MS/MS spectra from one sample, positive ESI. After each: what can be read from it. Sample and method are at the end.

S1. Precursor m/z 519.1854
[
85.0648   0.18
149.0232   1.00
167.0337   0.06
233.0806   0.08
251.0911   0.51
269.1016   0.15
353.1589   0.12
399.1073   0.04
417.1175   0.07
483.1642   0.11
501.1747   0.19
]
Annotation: Ion formula C26H31O11+; adduct and structure open. Estimated probability 0.98. RT 4.0 min.
Peak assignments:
- 85.0648 C5H9O+
- 149.0232 C8H5O3+
- 167.0337 C8H7O4+
- 233.0806 C13H13O4+
- 251.0911 C13H15O5+
- 269.1016 C13H17O6+
- 353.1589 C18H25O7+
- 399.1073 C21H19O8+
- 417.1175 C21H21O9+
- 483.1642 C26H27O9+ (2 H2O lost)
- 501.1747 C26H29O10+ (H2O lost)

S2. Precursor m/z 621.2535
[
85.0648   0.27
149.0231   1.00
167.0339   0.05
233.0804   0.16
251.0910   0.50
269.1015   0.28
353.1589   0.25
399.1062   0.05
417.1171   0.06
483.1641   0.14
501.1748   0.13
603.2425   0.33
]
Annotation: Precursor ion composition C31H41O13+; no structure assigned. RT 4.0 min.
Peak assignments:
- 85.0648 C5H9O+
- 149.0231 C8H5O3+
- 167.0339 C8H7O4+
- 233.0804 C13H13O4+
- 251.0910 C13H15O5+
- 269.1015 C13H17O6+
- 353.1589 C18H25O7+
- 399.1062 C21H19O8+
- 417.1171 C21H21O9+
- 501.1748 C26H29O10+
- 603.2425 C31H39O12+ (H2O lost)

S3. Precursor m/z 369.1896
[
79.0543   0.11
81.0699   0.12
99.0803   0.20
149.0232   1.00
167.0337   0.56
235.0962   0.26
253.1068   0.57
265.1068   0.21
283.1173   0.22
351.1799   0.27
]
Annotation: Ion formula C19H29O7+; adduct and structure open. Estimated probability 0.98. RT 4.0 min.
Peak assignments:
- 79.0543 C6H7+
- 81.0699 C6H9+
- 99.0803 C6H11O+
- 149.0232 C8H5O3+
- 167.0337 C8H7O4+
- 235.0962 C13H15O4+
- 253.1068 C13H17O5+
- 265.1068 C14H17O5+
- 283.1173 C14H19O6+ (C5H10O lost)
- 351.1799 C19H27O6+ (H2O lost)

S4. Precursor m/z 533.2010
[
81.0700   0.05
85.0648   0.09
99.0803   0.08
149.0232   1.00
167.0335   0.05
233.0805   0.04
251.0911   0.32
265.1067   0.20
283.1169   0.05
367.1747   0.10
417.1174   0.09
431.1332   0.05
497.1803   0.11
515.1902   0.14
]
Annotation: Ion formula C27H33O11+; adduct and structure open. Estimated probability 0.96. RT 4.2 min.
Peak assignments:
- 81.0700 C6H9+
- 85.0648 C5H9O+
- 99.0803 C6H11O+
- 149.0232 C8H5O3+
- 167.0335 C8H7O4+
- 233.0805 C13H13O4+
- 251.0911 C13H15O5+
- 265.1067 C14H17O5+
- 283.1169 C14H19O6+
- 367.1747 C19H27O7+
- 417.1174 C21H21O9+
- 431.1332 C22H23O9+
- 497.1803 C27H29O9+ (2 H2O lost)
- 515.1902 C27H31O10+ (H2O lost)

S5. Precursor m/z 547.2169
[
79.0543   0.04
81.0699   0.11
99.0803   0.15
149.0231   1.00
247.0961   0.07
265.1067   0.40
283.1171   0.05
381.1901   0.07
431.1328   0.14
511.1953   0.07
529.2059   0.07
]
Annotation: Ion formula C28H35O11+; adduct and structure open. Estimated probability 0.96. RT 4.4 min.
Peak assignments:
- 79.0543 C6H7+
- 81.0699 C6H9+
- 99.0803 C6H11O+
- 149.0231 C8H5O3+
- 247.0961 C14H15O4+
- 265.1067 C14H17O5+
- 283.1171 C14H19O6+
- 381.1901 C20H29O7+
- 431.1328 C22H23O9+
- 511.1953 C28H31O9+ (2 H2O lost)
- 529.2059 C28H33O10+ (H2O lost)

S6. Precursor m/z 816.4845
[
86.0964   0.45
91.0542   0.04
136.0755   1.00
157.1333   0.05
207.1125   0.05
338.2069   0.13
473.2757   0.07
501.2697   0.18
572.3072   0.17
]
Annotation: C41H66N7O10+; most likely C41H65N7O10 as [M+H]+. No structure assigned. Estimated probability 0.97. RT 4.4 min.
Peak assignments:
- 86.0964 C5H12N+
- 91.0542 C7H7+
- 136.0755 C8H10NO+
- 157.1333 C8H17N2O+
- 207.1125 C11H15N2O2+
- 572.3072 C29H42N5O7+

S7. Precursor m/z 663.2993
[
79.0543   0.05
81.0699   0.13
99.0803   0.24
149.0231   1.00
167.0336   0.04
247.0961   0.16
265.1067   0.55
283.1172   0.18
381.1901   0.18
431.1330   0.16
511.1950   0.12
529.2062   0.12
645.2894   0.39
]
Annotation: C34H47O13+ fits the precursor and fragments; [M+H]+ of C34H46O13. Structure not assigned. RT 4.5 min.
Peak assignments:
- 79.0543 C6H7+
- 81.0699 C6H9+
- 99.0803 C6H11O+
- 149.0231 C8H5O3+
- 167.0336 C8H7O4+
- 247.0961 C14H15O4+
- 265.1067 C14H17O5+
- 283.1172 C14H19O6+
- 381.1901 C20H29O7+
- 431.1330 C22H23O9+
- 529.2062 C28H33O10+
- 645.2894 C34H45O12+ (H2O lost)

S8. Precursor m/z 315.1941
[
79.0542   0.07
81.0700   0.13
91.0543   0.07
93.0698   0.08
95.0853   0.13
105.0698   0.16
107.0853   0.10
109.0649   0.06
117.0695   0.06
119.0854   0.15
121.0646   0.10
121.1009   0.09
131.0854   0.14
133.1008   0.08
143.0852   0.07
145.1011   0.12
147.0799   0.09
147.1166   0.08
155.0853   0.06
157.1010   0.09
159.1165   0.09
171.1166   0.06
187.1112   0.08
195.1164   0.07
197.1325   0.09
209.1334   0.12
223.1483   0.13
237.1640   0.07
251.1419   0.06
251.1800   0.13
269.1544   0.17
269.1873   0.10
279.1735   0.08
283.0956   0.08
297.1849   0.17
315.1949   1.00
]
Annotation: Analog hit: Gitoxigenin | CC12CCC(O)CC1CCC1C2CCC2(C)C(C3=CC(=O)OC3)C(O)CC12O | [M+H-H2O]+ | delta -58.0419 | -C3H6O. Ion formula C20H27O3+. The formula is firmer than the structure. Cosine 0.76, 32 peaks. RT 4.5 min.
Peak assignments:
- 79.0542 C6H7+
- 81.0700 C6H9+
- 91.0543 C7H7+
- 93.0698 C7H9+
- 95.0853 C7H11+
- 105.0698 C8H9+
- 107.0853 C8H11+
- 117.0695 C9H9+
- 119.0854 C9H11+
- 121.0646 C8H9O+
- 121.1009 C9H13+
- 131.0854 C10H11+
- 133.1008 C10H13+
- 143.0852 C11H11+
- 145.1011 C11H13+
- 147.1166 C11H15+
- 155.0853 C12H11+
- 157.1010 C12H13+
- 159.1165 C12H15+
- 171.1166 C13H15+
- 195.1164 C15H15+
- 197.1325 C15H17+
- 251.1800 C19H23+ (CH2O2 + H2O lost)
- 279.1735 C20H23O+ (2 H2O lost)
- 297.1849 C20H25O2+ (H2O lost)
- 315.1949 precursor

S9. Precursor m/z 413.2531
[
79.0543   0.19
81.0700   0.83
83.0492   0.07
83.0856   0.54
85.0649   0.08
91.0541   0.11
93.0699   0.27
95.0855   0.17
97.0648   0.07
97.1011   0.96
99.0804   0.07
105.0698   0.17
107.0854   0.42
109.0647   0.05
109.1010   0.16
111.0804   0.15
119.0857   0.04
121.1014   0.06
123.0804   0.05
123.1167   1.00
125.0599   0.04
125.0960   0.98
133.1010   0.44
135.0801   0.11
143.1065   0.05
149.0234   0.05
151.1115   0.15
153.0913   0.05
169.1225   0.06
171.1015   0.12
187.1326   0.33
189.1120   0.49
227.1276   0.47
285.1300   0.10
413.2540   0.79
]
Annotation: Ion formula probably C22H37O7+. Estimated probability 0.64. RT 4.7 min.
Peak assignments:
- 79.0543 C6H7+
- 81.0700 C6H9+
- 83.0492 C5H7O+
- 83.0856 C6H11+
- 85.0649 C5H9O+
- 91.0541 C7H7+
- 93.0699 C7H9+
- 95.0855 C7H11+
- 97.0648 C6H9O+
- 97.1011 C7H13+
- 99.0804 C6H11O+
- 105.0698 C8H9+
- 107.0854 C8H11+
- 109.0647 C7H9O+
- 109.1010 C8H13+
- 111.0804 C7H11O+
- 119.0857 C9H11+
- 121.1014 C9H13+
- 123.0804 C8H11O+
- 123.1167 C9H15+
- 125.0599 C7H9O2+
- 133.1010 C10H13+
- 143.1065 C8H15O2+
- 149.0234 C8H5O3+
- 151.1115 C10H15O+
- 153.0913 C9H13O2+
- 169.1225 C10H17O2+
- 171.1015 C9H15O3+
- 187.1326 C10H19O3+
- 189.1120 C9H17O4+
- 227.1276 C12H19O4+
- 413.2540 precursor

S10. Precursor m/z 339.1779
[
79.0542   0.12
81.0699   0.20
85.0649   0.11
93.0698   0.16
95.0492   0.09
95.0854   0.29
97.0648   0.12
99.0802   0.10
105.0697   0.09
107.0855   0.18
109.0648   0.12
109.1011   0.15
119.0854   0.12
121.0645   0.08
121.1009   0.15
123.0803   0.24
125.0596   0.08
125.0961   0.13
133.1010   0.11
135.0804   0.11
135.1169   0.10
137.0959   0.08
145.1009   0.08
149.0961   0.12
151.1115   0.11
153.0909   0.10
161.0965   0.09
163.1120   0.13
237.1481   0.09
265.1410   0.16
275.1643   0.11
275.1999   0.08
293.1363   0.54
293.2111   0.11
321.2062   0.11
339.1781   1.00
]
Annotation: Ion formula C16H28NaO6+; adduct and structure open. Another ion of the same compound would help confirm this. Estimated probability 0.90. RT 4.8 min.
Peak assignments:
- 79.0542 C6H7+
- 81.0699 C6H9+
- 85.0649 C5H9O+
- 93.0698 C7H9+
- 95.0492 C6H7O+
- 95.0854 C7H11+
- 97.0648 C6H9O+
- 99.0802 C6H11O+
- 105.0697 C8H9+
- 107.0855 C8H11+
- 109.0648 C7H9O+
- 109.1011 C8H13+
- 119.0854 C9H11+
- 121.0645 C8H9O+
- 121.1009 C9H13+
- 123.0803 C8H11O+
- 125.0596 C7H9O2+
- 133.1010 C10H13+
- 135.1169 C10H15+
- 137.0959 C9H13O+
- 145.1009 C11H13+
- 149.0961 C10H13O+
- 151.1115 C10H15O+
- 153.0909 C9H13O2+
- 161.0965 C11H13O+
- 163.1120 C11H15O+
- 237.1481 C14H21O3+
- 265.1410 C13H22NaO4+ (C3H6O2 lost)
- 293.1363 C14H22NaO5+ (C2H6O lost)
- 339.1781 precursor

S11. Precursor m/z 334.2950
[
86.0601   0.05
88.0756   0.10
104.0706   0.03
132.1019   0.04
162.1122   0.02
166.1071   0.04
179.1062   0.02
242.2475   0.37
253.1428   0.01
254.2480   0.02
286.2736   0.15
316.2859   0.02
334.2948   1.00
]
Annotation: C18H40NO4+; most likely C18H39NO4 as [M+H]+. No structure assigned. Estimated probability 0.92. RT 4.8 min.
Peak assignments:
- 86.0601 C4H8NO+
- 88.0756 C4H10NO+
- 104.0706 C4H10NO2+
- 132.1019 C6H14NO2+
- 162.1122 C7H16NO3+
- 166.1071 C6H16NO4+
- 242.2475 C15H32NO+ (C3H8O3 lost)
- 254.2480 C16H32NO+ (C2H8O3 lost)
- 286.2736 C17H36NO2+ (CH4O2 lost)
- 334.2948 precursor
Candidates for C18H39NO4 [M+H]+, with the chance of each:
- CCCCCCCCCCCC[N+]([O-])(CCO)CCOCCO (in silico) 0.12
- 3-[2,3-dihydroxypropyl(dodecyl)amino]propane-1,2-diol, CCCCCCCCCCCCN(CC(O)CO)CC(O)CO 0.11
- none of these 0.77

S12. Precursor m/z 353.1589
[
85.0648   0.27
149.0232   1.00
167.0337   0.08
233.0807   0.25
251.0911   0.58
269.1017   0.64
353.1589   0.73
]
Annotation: Ion formula C18H25O7+; adduct and structure open. Estimated probability 0.97. RT 5.2 min.
Peak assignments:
- 85.0648 C5H9O+
- 149.0232 C8H5O3+
- 167.0337 C8H7O4+
- 233.0807 C13H13O4+
- 251.0911 C13H15O5+
- 269.1017 C13H17O6+ (C5H8O lost)
- 353.1589 precursor

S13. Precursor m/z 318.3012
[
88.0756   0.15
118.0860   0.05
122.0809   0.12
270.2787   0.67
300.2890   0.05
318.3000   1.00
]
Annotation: Ion formula C18H40NO3+; adduct and structure open. Estimated probability 0.99. RT 5.4 min.
Peak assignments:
- 88.0756 C4H10NO+
- 118.0860 C5H12NO2+
- 122.0809 C4H12NO3+
- 270.2787 C17H36NO+ (CH4O2 lost)
- 300.2890 C18H38NO2+ (H2O lost)
- 318.3000 precursor
Candidates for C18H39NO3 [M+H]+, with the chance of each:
- N,N-bis(2-hydroxyethyl)tetradecan-1-amine oxide, CCCCCCCCCCCCCC[N+]([O-])(CCO)CCO 0.27
- none of these 0.73

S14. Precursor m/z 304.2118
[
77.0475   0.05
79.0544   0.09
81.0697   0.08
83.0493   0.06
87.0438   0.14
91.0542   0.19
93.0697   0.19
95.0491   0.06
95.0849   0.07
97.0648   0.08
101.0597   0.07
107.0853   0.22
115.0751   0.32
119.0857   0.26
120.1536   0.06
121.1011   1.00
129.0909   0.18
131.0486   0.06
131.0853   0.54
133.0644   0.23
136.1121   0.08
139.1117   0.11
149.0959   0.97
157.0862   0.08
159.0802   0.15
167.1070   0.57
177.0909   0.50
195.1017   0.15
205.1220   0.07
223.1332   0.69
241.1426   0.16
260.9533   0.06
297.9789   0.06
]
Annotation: C15H30NO5+; most likely C15H26O5 as [M+NH4]+. No structure assigned. Estimated probability 0.99. RT 5.7 min.
Peak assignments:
- 79.0544 C6H7+
- 81.0697 C6H9+
- 83.0493 C5H7O+
- 87.0438 C4H7O2+
- 91.0542 C7H7+
- 93.0697 C7H9+
- 95.0491 C6H7O+
- 95.0849 C7H11+
- 97.0648 C6H9O+
- 101.0597 C5H9O2+
- 107.0853 C8H11+
- 115.0751 C6H11O2+
- 119.0857 C9H11+
- 121.1011 C9H13+
- 129.0909 C7H13O2+
- 131.0486 C9H7O+
- 131.0853 C10H11+
- 133.0644 C9H9O+
- 139.1117 C9H15O+
- 149.0959 C10H13O+
- 157.0862 C8H13O3+
- 159.0802 C11H11O+
- 167.1070 C10H15O2+
- 205.1220 C13H17O2+ (C2H13NO3 lost)
- 223.1332 C13H19O3+ (C2H11NO2 lost)
- 241.1426 C13H21O4+ (C2H9NO lost)
Candidates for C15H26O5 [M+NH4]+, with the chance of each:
- diethyl 6-oxoundecanedioate, CCOC(=O)CCCCC(=O)CCCCC(=O)OCC 0.18
- none of these 0.82

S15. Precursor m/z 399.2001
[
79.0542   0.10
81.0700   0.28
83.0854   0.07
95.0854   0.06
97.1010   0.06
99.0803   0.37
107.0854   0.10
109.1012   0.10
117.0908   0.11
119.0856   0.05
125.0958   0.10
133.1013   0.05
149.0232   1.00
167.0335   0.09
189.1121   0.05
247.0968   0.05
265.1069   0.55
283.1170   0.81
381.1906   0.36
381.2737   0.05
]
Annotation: C20H31O8+; most likely C20H30O8 as [M+H]+. No structure assigned. Estimated probability 0.93. RT 5.7 min.
Peak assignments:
- 79.0542 C6H7+
- 81.0700 C6H9+
- 83.0854 C6H11+
- 95.0854 C7H11+
- 97.1010 C7H13+
- 99.0803 C6H11O+
- 107.0854 C8H11+
- 109.1012 C8H13+
- 117.0908 C6H13O2+
- 119.0856 C9H11+
- 133.1013 C10H13+
- 149.0232 C8H5O3+
- 167.0335 C8H7O4+
- 189.1121 C9H17O4+
- 265.1069 C14H17O5+
- 283.1170 C14H19O6+
- 381.1906 C20H29O7+ (H2O lost)
Candidates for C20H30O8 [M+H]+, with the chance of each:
- bis[2,2-bis(hydroxymethyl)butyl] benzene-1,4-dicarboxylate, CCC(CO)(CO)COC(=O)c1ccc(C(=O)OCC(CC)(CO)CO)cc1 0.18
- O=C(OCC(CCO)CCO)c1ccc(C(=O)OCC(CCO)CCO)cc1 0.06
- bis(2,6-dihydroxyhexyl) benzene-1,4-dicarboxylate, O=C(OCC(O)CCCCO)c1ccc(C(=O)OCC(O)CCCCO)cc1 0.06
- bis[2,2-bis(hydroxymethyl)butyl] benzene-1,3-dicarboxylate, CCC(CO)(CO)COC(=O)c1cccc(C(=O)OCC(CC)(CO)CO)c1 0.06
- none of these 0.64

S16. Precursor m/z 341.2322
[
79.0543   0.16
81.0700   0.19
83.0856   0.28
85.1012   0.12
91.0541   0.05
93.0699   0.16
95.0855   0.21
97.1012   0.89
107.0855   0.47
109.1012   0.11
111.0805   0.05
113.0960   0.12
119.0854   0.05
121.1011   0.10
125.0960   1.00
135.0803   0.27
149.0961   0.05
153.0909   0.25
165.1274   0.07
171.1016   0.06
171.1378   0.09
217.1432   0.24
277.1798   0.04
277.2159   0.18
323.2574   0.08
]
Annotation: Ion formula C19H33O5+; adduct and structure open. Estimated probability 0.95. RT 5.7 min.
Peak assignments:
- 79.0543 C6H7+
- 81.0700 C6H9+
- 83.0856 C6H11+
- 85.1012 C6H13+
- 91.0541 C7H7+
- 93.0699 C7H9+
- 95.0855 C7H11+
- 97.1012 C7H13+
- 107.0855 C8H11+
- 109.1012 C8H13+
- 111.0805 C7H11O+
- 113.0960 C7H13O+
- 119.0854 C9H11+
- 121.1011 C9H13+
- 149.0961 C10H13O+
- 153.0909 C9H13O2+
- 165.1274 C11H17O+
- 171.1016 C9H15O3+
- 171.1378 C10H19O2+
- 217.1432 C11H21O4+
- 277.1798 C17H25O3+ (C2H8O2 lost)
- 277.2159 C18H29O2+ (CH2O2 + H2O lost)

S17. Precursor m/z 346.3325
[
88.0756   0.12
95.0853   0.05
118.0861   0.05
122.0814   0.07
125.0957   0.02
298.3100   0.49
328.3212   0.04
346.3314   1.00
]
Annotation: Ion formula C20H44NO3+; adduct and structure open. Class: Organonitrogen compounds. Estimated probability 1.00. RT 6.0 min.
Peak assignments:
- 88.0756 C4H10NO+
- 95.0853 C7H11+
- 118.0861 C5H12NO2+
- 122.0814 C4H12NO3+
- 298.3100 C19H40NO+ (CH4O2 lost)
- 328.3212 C20H42NO2+ (H2O lost)
- 346.3314 precursor
Candidates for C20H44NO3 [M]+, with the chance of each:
- CCCCCCCCCCCCCCCC[N+](O)(CCO)CCO (in silico) 0.18
- none of these 0.82

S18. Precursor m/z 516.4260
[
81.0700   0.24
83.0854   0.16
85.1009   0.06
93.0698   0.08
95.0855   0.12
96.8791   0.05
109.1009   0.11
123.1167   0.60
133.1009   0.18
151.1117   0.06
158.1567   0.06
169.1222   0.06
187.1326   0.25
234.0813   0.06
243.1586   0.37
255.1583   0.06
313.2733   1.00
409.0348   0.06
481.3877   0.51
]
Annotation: Ion formula probably C29H58NO6+. RT 8.2 min.
Peak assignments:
- 81.0700 C6H9+
- 83.0854 C6H11+
- 85.1009 C6H13+
- 93.0698 C7H9+
- 95.0855 C7H11+
- 109.1009 C8H13+
- 123.1167 C9H15+
- 133.1009 C10H13+
- 151.1117 C10H15O+
- 169.1222 C10H17O2+
- 187.1326 C10H19O3+
- 243.1586 C13H23O4+
- 255.1583 C14H23O4+
- 313.2733 C19H37O3+
- 481.3877 C29H53O5+ (H2O + NH3 lost)

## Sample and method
Organism listed for the study: Homo sapiens
MS platform: Q Exactive
Sample: setting: house; material: surface swab; extract: ethanol
Title: Homechem LCMS data
